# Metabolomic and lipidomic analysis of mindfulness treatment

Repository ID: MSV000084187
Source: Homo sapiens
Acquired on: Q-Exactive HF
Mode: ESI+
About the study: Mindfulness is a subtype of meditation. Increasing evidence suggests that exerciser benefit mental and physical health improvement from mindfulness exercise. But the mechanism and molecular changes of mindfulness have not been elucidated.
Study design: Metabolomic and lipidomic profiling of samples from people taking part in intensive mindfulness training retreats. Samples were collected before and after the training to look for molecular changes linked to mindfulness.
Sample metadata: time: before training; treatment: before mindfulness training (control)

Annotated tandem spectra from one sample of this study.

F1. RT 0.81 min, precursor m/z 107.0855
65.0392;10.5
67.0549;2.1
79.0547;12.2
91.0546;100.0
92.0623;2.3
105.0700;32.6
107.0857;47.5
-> Composition C8H11+; not identified further. (p = 1.00).
Structure candidates for C8H12O [M+H-H2O]+, most likely first: 2,5-dimethylcyclohexa-2,4-dien-1-ol, CC1=CC=C(C)C(O)C1, p=0.07 | 1,5-dimethylcyclohexa-2,4-dien-1-ol, CC1=CC=CC(C)(O)C1, p=0.06 | 1,4-dimethylcyclohexa-2,4-dien-1-ol, CC1=CCC(C)(O)C=C1, p=0.05 | none of these, p=0.82
Peak assignments: 65.0392 C5H5+ loss of C3H6 | 79.0547 C6H7+ loss of C2H4 | 91.0546 C7H7+ loss of CH4 | 107.0857 C8H11+ (precursor)

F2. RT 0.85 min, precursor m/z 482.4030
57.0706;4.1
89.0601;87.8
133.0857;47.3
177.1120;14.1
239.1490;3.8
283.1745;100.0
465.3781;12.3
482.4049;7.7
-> C25H56NO7+; most likely C25H52O7 as [M+NH4]+. No structure assigned. Likely class: Organooxygen compounds. (p = 0.92).
Structure candidates for C25H52O7 [M+NH4]+, most likely first: CCCCCCCCCCCCCOCCOCCOCCOCCOCCOCCO, p=0.28 | CCCCCCCCCCCC(C)OCCOCCOCCOCCOCCOCCO (in silico), p=0.06 | none of these, p=0.66
Peak assignments: 57.0706 C4H9+ | 283.1745 C12H27O7+ | 465.3781 C25H53O7+ loss of NH3 | 482.4049 C25H56NO7+ (precursor)

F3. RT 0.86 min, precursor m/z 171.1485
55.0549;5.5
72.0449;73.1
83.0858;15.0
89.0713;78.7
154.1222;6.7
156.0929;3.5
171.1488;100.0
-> C9H19N2O+; most likely C9H18N2O as [M+H]+. No structure assigned. (p = 0.90).
Structure candidates for C9H18N2O [M+H]+, most likely first: 3-Cyclohexyl-1,1-dimethylurea, CN(C)C(=O)NC1CCCCC1, p=0.28 | none of these, p=0.72
Peak assignments: 55.0549 C4H7+ | 72.0449 C3H6NO+ loss of C6H13N | 83.0858 C6H11+ loss of C3H8N2O | 89.0713 C3H9N2O+ loss of C6H10 | 154.1222 C9H16NO+ loss of NH3 | 171.1488 C9H19N2O+ (precursor)

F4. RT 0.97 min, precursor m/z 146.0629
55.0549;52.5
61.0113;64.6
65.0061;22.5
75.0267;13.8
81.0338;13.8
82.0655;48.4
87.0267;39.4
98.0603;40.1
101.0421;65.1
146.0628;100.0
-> Composition C6H12NOS+; not identified further. Likely class: Sulfoxides. (p = 1.00).
Peak assignments: 55.0549 C4H7+ loss of C2H5NOS | 61.0113 C2H5S+ loss of C4H7NO | 65.0061 CH5OS+ loss of C5H7N | 75.0267 C3H7S+ loss of C3H5NO | 81.0338 C5H5O+ loss of CH7NS | 82.0655 C5H8N+ loss of CH4OS | 87.0267 C4H7S+ loss of C2H5NO | 98.0603 C5H8NO+ loss of CH4S | 101.0421 C5H9S+ loss of CH3NO | 146.0628 C6H12NOS+ (precursor)

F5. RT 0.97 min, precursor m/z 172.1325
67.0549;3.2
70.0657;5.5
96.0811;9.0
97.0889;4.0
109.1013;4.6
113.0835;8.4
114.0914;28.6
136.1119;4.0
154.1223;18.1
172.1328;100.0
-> Composition C9H18NO2+; not identified further. (p = 0.99).
Peak assignments: 67.0549 C5H7+ | 70.0657 C4H8N+ | 96.0811 C6H10N+ loss of C3H8O2 | 109.1013 C8H13+ loss of CH5NO2 | 114.0914 C6H12NO+ loss of C3H6O | 136.1119 C9H14N+ loss of 2 H2O | 154.1223 C9H16NO+ loss of H2O | 172.1328 C9H18NO2+ (precursor)

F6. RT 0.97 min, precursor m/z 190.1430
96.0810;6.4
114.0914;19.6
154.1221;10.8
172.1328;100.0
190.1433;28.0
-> C9H20NO3+; most likely C9H19NO3 as [M+H]+. No structure assigned. (p = 0.99).
Peak assignments: 96.0810 C6H10N+ loss of C3H10O3 | 114.0914 C6H12NO+ loss of C3H8O2 | 154.1221 C9H16NO+ loss of 2 H2O | 172.1328 C9H18NO2+ loss of H2O | 190.1433 C9H20NO3+ (precursor)

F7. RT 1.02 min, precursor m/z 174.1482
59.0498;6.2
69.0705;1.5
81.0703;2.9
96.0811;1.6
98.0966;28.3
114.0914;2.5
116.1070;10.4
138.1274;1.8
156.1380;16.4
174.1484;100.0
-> Composition C9H20NO2+; not identified further. (p = 1.00).
Peak assignments: 59.0498 C3H7O+ | 69.0705 C5H9+ | 81.0703 C6H9+ loss of C3H11NO2 | 96.0811 C6H10N+ loss of C3H10O2 | 98.0966 C6H12N+ loss of C3H8O2 | 114.0914 C6H12NO+ loss of C3H8O | 116.1070 C6H14NO+ loss of C3H6O | 138.1274 C9H16N+ loss of 2 H2O | 156.1380 C9H18NO+ loss of H2O | 174.1484 C9H20NO2+ (precursor)

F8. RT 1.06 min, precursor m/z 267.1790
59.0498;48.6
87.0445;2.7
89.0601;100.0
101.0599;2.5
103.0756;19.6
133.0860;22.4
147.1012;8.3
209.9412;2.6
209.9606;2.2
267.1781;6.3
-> C12H27O6+; most likely C12H26O6 as [M+H]+. No structure assigned. Likely class: Organooxygen compounds. (p = 1.00).
Structure candidates for C12H26O6 [M+H]+, most likely first: CC(O)COCCOCCOCCOCC(C)O, p=0.08 | CC(CO)OCCOCCOCCOC(C)CO, p=0.05 | OCCCOCCOCCOCCOCCCO, p=0.05 | CC(CO)OCC(C)OCCOCCOCCO (in silico), p=0.04 | CC(O)COC(C)COCCOCCOCCO (in silico), p=0.03 | none of these, p=0.75
Peak assignments: 59.0498 C3H7O+ | 89.0601 C4H9O2+ | 103.0756 C5H11O2+ | 133.0860 C6H13O3+ | 147.1012 C7H15O3+ | 267.1781 C12H27O6+ (precursor)

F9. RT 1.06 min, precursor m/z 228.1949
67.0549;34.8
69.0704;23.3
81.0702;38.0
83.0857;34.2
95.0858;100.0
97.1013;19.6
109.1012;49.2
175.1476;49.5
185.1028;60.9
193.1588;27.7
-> Composition C13H26NO2+; not identified further. (p = 1.00).
Peak assignments: 67.0549 C5H7+ | 69.0704 C5H9+ | 81.0702 C6H9+ | 83.0857 C6H11+ | 95.0858 C7H11+ | 97.1013 C7H13+ | 109.1012 C8H13+ | 175.1476 C13H19+ loss of 2 H2O + NH3 | 193.1588 C13H21O+ loss of H2O + NH3

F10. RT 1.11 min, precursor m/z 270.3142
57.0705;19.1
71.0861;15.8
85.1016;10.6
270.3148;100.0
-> Composition C18H40N+; not identified further. Likely class: Organonitrogen compounds. (p = 1.00).
Peak assignments: 57.0705 C4H9+ | 71.0861 C5H11+ | 85.1016 C6H13+ | 270.3148 C18H40N+ (precursor)

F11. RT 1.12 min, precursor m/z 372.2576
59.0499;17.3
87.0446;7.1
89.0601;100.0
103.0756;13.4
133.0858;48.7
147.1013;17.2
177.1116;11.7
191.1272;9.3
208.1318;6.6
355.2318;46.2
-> C16H38NO8+; most likely C16H34O8 as [M+NH4]+. No structure assigned. Likely class: Organooxygen compounds. (p = 0.99).
Structure candidates for C16H34O8 [M+NH4]+, most likely first: COCCOCCOCCOCCOCCOCCOCCOC, p=0.08 | CC(O)COC(C)COCCOCCOCCOCCOCCO (in silico), p=0.06 | OCCCOCCOCCOCCOCCOCCOCCCO, p=0.04 | none of these, p=0.82
Peak assignments: 59.0499 C3H7O+ | 87.0446 C4H7O2+ | 89.0601 C4H9O2+ | 103.0756 C5H11O2+ | 133.0858 C6H13O3+ | 147.1013 C7H15O3+ | 177.1116 C8H17O4+ | 191.1272 C9H19O4+ | 355.2318 C16H35O8+ loss of NH3

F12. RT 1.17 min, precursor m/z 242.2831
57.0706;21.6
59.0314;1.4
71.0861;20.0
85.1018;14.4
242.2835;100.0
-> Composition C16H36N+; not identified further. Likely class: Organonitrogen compounds. (p = 1.00).
Peak assignments: 57.0706 C4H9+ | 71.0861 C5H11+ | 85.1018 C6H13+ | 242.2835 C16H36N+ (precursor)

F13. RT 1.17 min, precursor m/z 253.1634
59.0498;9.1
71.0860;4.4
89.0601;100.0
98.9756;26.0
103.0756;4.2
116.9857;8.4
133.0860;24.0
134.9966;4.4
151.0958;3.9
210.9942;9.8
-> C11H25O6+; most likely C11H24O6 as [M+H]+. No structure assigned. Likely class: Organooxygen compounds. (p = 0.95).
Structure candidates for C11H24O6 [M+H]+, most likely first: CC(CO)OCCOCCOCCOCCO (in silico), p=0.11 | none of these, p=0.89
Peak assignments: 59.0498 C3H7O+ | 71.0860 C5H11+ | 89.0601 C4H9O2+ | 103.0756 C5H11O2+ | 133.0860 C6H13O3+

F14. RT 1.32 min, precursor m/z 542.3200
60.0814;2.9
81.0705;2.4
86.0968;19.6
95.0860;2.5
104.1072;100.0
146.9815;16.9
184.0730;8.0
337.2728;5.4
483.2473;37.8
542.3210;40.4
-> C26H50NNaO7P+; most likely C26H50NO7P as [M+Na]+. No structure assigned. Likely class: Glycerophospholipids. (p = 0.99).
Peak assignments: 86.0968 C5H12N+ | 104.1072 C5H14NO+ | 146.9815 C2H5NaO4P+ | 483.2473 C23H41NaO7P+ loss of C3H9N | 542.3210 C26H50NNaO7P+ (precursor)

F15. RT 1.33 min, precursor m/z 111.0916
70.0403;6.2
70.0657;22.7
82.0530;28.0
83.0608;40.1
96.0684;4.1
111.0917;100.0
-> Composition C6H11N2+; not identified further. (p = 1.00).
Peak assignments: 70.0657 C4H8N+ loss of C2H3N | 83.0608 C4H7N2+ loss of C2H4 | 111.0917 C6H11N2+ (precursor)

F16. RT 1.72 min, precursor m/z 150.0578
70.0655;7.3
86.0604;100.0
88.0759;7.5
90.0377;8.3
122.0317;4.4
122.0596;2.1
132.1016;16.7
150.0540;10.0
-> C5H12NO2S+; most likely C5H11NO2S as [M+H]+. No structure assigned. (p = 0.96).
Peak assignments: 70.0655 C4H8N+ loss of CH4O2S | 86.0604 C4H8NO+ loss of CH4OS | 88.0759 C4H10NO+ loss of CH2OS | 90.0377 C3H8NS+ loss of C2H4O2

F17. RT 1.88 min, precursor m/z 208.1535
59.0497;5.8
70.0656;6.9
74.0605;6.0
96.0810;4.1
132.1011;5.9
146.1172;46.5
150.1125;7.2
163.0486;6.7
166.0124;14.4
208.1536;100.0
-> Composition C9H22NO4+; not identified further. (p = 1.00).
Structure candidates for C9H22NO4 [M]+, most likely first: tris(2-hydroxyethyl)-(2-hydroxypropyl)azanium, CC(O)C[N+](CCO)(CCO)CCO, p=0.19 | none of these, p=0.81
Peak assignments: 59.0497 C3H7O+ | 70.0656 C4H8N+ | 74.0605 C3H8NO+ | 96.0810 C6H10N+ | 132.1011 C6H14NO2+ loss of C3H8O2 | 146.1172 C7H16NO2+ loss of C2H6O2 | 150.1125 C6H16NO3+ loss of C3H6O | 208.1536 C9H22NO4+ (precursor)

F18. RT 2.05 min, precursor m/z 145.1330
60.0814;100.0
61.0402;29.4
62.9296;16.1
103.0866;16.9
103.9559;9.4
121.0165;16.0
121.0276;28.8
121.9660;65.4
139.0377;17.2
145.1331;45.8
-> Composition C7H17N2O+; not identified further. Another ion of the same compound would help confirm this. (p = 0.97).
Peak assignments: 60.0814 C3H10N+ loss of C4H7NO | 103.0866 C4H11N2O+ loss of C3H6 | 145.1331 C7H17N2O+ (precursor)

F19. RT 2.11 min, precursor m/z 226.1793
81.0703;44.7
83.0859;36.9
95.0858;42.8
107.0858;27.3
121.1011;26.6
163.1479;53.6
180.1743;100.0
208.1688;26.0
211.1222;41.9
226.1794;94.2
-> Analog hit: FA 13:1;O2 | [M+H-H2O]+ | delta -0.9840 | +HN -O. Ion formula C13H24NO2+. The scaffold is a hypothesis.
Peak assignments: 81.0703 C6H9+ | 83.0859 C6H11+ | 95.0858 C7H11+ | 107.0858 C8H11+ | 121.1011 C9H13+ | 163.1479 C12H19+ loss of CH5NO2 | 180.1743 C12H22N+ loss of CH2O2 | 226.1794 C13H24NO2+ (precursor)

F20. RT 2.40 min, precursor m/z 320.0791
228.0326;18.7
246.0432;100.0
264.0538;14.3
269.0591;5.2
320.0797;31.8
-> The ion is best explained as C12H18NO7S+.
Peak assignments: 228.0326 C9H10NO4S+ loss of C3H8O3 | 246.0432 C9H12NO5S+ loss of C3H6O2 | 264.0538 C9H14NO6S+ loss of C3H4O | 320.0797 C12H18NO7S+ (precursor)

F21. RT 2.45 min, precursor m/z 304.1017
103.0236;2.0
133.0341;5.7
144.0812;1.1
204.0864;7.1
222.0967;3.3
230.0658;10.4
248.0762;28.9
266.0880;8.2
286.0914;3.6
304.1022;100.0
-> Best ion formula, uncertain: C12H18NO8+. (p = 0.56).
Peak assignments: 204.0864 C8H14NO5+ | 222.0967 C8H16NO6+ loss of C4H2O2 | 230.0658 C9H12NO6+ loss of C3H6O2 | 248.0762 C9H14NO7+ loss of C3H4O | 266.0880 C9H16NO8+ loss of C3H2 | 286.0914 C12H16NO7+ loss of H2O | 304.1022 C12H18NO8+ (precursor)

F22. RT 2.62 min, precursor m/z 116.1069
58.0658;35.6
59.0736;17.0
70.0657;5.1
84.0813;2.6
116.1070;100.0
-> Composition C6H14NO+; not identified further. (p = 1.00).
Structure candidates for C6H14NO [M]+, most likely first: Acetonyltrimethylammonium, CC(=O)C[N+](C)(C)C, p=0.36 | 2-methoxyethenyl(trimethyl)azanium, COC=C[N+](C)(C)C, p=0.04 | trimethyl(prop-2-enoxy)azanium, C=CCO[N+](C)(C)C, p=0.03 | none of these, p=0.57
Peak assignments: 58.0658 C3H8N+ loss of C3H6O | 70.0657 C4H8N+ loss of C2H6O | 84.0813 C5H10N+ loss of CH4O | 116.1070 C6H14NO+ (precursor)

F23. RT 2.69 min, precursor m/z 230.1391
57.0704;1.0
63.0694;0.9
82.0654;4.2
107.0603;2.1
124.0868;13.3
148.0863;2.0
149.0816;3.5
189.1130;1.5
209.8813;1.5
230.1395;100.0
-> Composition C12H16N5+; not identified further. Likely class: Diazines. (p = 0.94).
Peak assignments: 57.0704 C4H9+ | 82.0654 C5H8N+ | 107.0603 C6H7N2+ | 124.0868 C6H10N3+ | 148.0863 C8H10N3+ loss of C4H6N2 | 149.0816 C7H9N4+ loss of C5H7N | 189.1130 C10H13N4+ loss of C2H3N | 230.1395 C12H16N5+ (precursor)

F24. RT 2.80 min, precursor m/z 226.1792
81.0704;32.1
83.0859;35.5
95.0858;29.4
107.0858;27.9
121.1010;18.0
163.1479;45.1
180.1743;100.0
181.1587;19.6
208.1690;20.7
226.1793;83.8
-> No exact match. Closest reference: FA 13:1;O2 ([M+H-H2O]+ 227.1642), shifted by -0.9840 (+HN -O). That gives C13H24NO2+. Treat the relationship as a lead only.
Peak assignments: 81.0704 C6H9+ | 83.0859 C6H11+ | 95.0858 C7H11+ | 107.0858 C8H11+ | 121.1010 C9H13+ | 163.1479 C12H19+ loss of CH5NO2 | 180.1743 C12H22N+ loss of CH2O2 | 181.1587 C12H21O+ loss of CH3NO | 226.1793 C13H24NO2+ (precursor)

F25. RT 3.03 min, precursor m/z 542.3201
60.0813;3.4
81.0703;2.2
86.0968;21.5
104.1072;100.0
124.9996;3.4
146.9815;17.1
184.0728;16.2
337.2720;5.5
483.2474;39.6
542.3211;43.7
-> C26H50NNaO7P+; most likely C26H50NO7P as [M+Na]+. No structure assigned. Likely class: Glycerophospholipids. (p = 0.98).
Peak assignments: 86.0968 C5H12N+ | 104.1072 C5H14NO+ | 146.9815 C2H5NaO4P+ | 337.2720 C19H38NaO3+ | 483.2474 C23H41NaO7P+ loss of C3H9N | 542.3211 C26H50NNaO7P+ (precursor)

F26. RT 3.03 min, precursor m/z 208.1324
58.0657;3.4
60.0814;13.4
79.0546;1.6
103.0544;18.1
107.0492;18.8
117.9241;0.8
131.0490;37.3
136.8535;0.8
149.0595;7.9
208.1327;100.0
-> Composition C12H18NO2+; not identified further. (p = 1.00).
Peak assignments: 58.0657 C3H8N+ | 60.0814 C3H10N+ | 79.0546 C6H7+ | 103.0544 C8H7+ | 107.0492 C7H7O+ | 131.0490 C9H7O+ loss of C3H11NO | 149.0595 C9H9O2+ loss of C3H9N | 208.1327 C12H18NO2+ (precursor)

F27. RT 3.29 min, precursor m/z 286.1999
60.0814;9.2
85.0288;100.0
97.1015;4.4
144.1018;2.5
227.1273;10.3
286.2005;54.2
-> Composition C15H28NO4+; not identified further. Likely class: Fatty Acyls. (p = 1.00).
Peak assignments: 60.0814 C3H10N+ | 85.0288 C4H5O2+ | 97.1015 C7H13+ | 227.1273 C12H19O4+ loss of C3H9N | 286.2005 C15H28NO4+ (precursor)

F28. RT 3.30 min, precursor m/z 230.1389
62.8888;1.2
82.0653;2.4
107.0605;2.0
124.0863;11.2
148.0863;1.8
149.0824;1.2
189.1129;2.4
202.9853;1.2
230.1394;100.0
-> Composition C12H16N5+; not identified further. Likely class: Diazines. (p = 0.94).
Peak assignments: 82.0653 C5H8N+ | 107.0605 C6H7N2+ | 124.0863 C6H10N3+ | 148.0863 C8H10N3+ loss of C4H6N2 | 149.0824 C7H9N4+ loss of C5H7N | 189.1129 C10H13N4+ loss of C2H3N | 230.1394 C12H16N5+ (precursor)

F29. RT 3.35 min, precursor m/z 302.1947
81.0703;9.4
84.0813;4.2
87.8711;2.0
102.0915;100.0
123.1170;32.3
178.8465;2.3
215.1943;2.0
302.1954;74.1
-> C15H28NO5+; most likely C15H27NO5 as [M+H]+. No structure assigned. (p = 0.98).
Structure candidates for C15H27NO5 [M+H]+, most likely first: CC1(C)CC(OC(=O)CCC(=O)O)CC(C)(C)N1CCO, p=0.60 | CC1(C)CC(O)CC(C)(C)N1CCOC(=O)CCC(=O)O, p=0.05 | CCON1C(C)(C)CC(OC(=O)CCC(=O)O)CC1(C)C, p=0.04 | CC(O)N1C(C)(C)CC(OC(=O)CCC(=O)O)CC1(C)C, p=0.03 | none of these, p=0.28
Peak assignments: 81.0703 C6H9+ | 84.0813 C5H10N+ | 102.0915 C5H12NO+ | 123.1170 C9H15+ | 302.1954 C15H28NO5+ (precursor)

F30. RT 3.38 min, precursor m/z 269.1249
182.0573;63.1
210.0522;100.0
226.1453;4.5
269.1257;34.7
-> Composition C14H18N2NaO2+; not identified further. Another ion of the same compound would help confirm this. (p = 0.93).
Peak assignments: 182.0573 C10H9NNaO+ loss of C4H9NO | 210.0522 C11H9NNaO2+ loss of C3H9N | 269.1257 C14H18N2NaO2+ (precursor)
